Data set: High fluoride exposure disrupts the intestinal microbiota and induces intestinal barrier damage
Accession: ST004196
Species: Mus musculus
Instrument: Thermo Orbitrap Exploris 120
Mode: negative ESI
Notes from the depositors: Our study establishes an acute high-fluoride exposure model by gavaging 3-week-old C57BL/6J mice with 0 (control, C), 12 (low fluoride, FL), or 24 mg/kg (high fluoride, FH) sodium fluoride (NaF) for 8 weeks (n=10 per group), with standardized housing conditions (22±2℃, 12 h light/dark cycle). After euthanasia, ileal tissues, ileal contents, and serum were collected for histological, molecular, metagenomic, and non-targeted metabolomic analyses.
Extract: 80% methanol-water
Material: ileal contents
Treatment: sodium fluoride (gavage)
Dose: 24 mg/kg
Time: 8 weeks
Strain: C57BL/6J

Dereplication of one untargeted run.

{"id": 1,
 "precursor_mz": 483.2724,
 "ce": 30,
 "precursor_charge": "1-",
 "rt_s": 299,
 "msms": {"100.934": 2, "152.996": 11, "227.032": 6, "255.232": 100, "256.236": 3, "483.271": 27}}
Assigned ions: 255.232 C16H31O2-, 227.032 C6H12O7P-, 152.996 C3H6O5P-. lysophosphatidylglycerol; LPG 16:0; C22H45O9P; [M-H]-.

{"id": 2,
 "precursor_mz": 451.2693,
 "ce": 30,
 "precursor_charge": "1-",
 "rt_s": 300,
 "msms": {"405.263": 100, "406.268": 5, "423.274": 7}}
Main product ions: 423.274 C24H39O6-, 405.263 C24H37O5-. Ion formula C25H39O7-; adduct and structure open.

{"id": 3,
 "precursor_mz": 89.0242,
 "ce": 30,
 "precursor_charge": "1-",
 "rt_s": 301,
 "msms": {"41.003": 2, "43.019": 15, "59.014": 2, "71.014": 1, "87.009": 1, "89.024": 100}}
Peaks explained: 71.014 C3H3O2-, 59.014 C2H3O2-, 43.019 C2H3O-, 41.003 C2HO-. Ion formula C3H5O3-; adduct and structure open.

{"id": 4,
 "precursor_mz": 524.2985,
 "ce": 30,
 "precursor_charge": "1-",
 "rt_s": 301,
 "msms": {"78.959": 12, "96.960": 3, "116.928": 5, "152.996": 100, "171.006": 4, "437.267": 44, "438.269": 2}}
Assigned ions: 437.267 C21H42O7P-, 171.006 C3H8O6P-, 152.996 C3H6O5P-, 78.959 O3P-. Lipid LPS 18:0 (C24H48NO9P, [M-H]-), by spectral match.

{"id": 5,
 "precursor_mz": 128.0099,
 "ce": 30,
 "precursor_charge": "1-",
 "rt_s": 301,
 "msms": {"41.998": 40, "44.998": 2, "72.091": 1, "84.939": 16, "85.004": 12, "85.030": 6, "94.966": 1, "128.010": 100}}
Fragments: 85.004 C2HN2O2-, 44.998 CHO2-, 41.998 CNO-. Ion formula C3H2N3O3-; adduct and structure open.

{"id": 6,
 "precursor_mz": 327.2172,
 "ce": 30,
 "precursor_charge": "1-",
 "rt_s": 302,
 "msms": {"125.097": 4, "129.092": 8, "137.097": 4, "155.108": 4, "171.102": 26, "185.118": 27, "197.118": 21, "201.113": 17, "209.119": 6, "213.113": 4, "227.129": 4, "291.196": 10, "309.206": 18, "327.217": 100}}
Assigned ions: 309.206 C18H29O4-, 291.196 C18H27O3-, 201.113 C10H17O4-, 197.118 C11H17O3-, 185.118 C10H17O3-, 171.102 C9H15O3-. C18H31O5-; most likely C18H32O5 as [M-H]-. No structure assigned.

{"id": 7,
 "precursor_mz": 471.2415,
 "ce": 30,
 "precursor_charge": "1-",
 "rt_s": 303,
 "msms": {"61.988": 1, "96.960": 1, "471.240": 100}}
Ion formula C24H39O7S-; adduct and structure open.

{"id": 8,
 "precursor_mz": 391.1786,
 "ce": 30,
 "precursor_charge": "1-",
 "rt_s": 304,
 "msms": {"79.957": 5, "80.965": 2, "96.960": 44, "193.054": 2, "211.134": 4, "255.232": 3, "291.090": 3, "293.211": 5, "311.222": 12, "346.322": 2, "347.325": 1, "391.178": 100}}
Assigned ions: 311.222 C18H31O4-, 96.960 HO4S-. C18H31O7S-; most likely C18H32O7S as [M-H]-. No structure assigned.

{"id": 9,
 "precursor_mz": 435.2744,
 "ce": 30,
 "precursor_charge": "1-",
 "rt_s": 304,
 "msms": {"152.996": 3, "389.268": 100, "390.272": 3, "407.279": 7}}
Assigned ions: 407.279 C24H39O5-, 389.268 C24H37O4-. Ion formula C25H39O6-; adduct and structure open.

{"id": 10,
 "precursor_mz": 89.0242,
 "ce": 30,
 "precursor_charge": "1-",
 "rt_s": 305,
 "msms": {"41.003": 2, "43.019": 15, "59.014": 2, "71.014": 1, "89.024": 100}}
Fragments: 43.019 C2H3O-, 41.003 C2HO-. Ion formula C3H5O3-; adduct and structure open. May be an in-source fragment.

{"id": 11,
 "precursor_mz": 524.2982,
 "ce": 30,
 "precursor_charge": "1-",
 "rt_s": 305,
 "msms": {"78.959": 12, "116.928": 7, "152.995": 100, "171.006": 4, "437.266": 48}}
Losses: C3H5NO2 (a serine residue) to 437.266. Marker ions: 152.995 glycerophosphate minus water, 78.959 metaphosphate. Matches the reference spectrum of LPS 18:0: C24H48NO9P, ion [M-H]-.

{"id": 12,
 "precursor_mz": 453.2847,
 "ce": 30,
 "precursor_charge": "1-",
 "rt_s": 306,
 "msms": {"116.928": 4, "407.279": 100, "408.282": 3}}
Ion formula C25H41O7-; adduct and structure open.
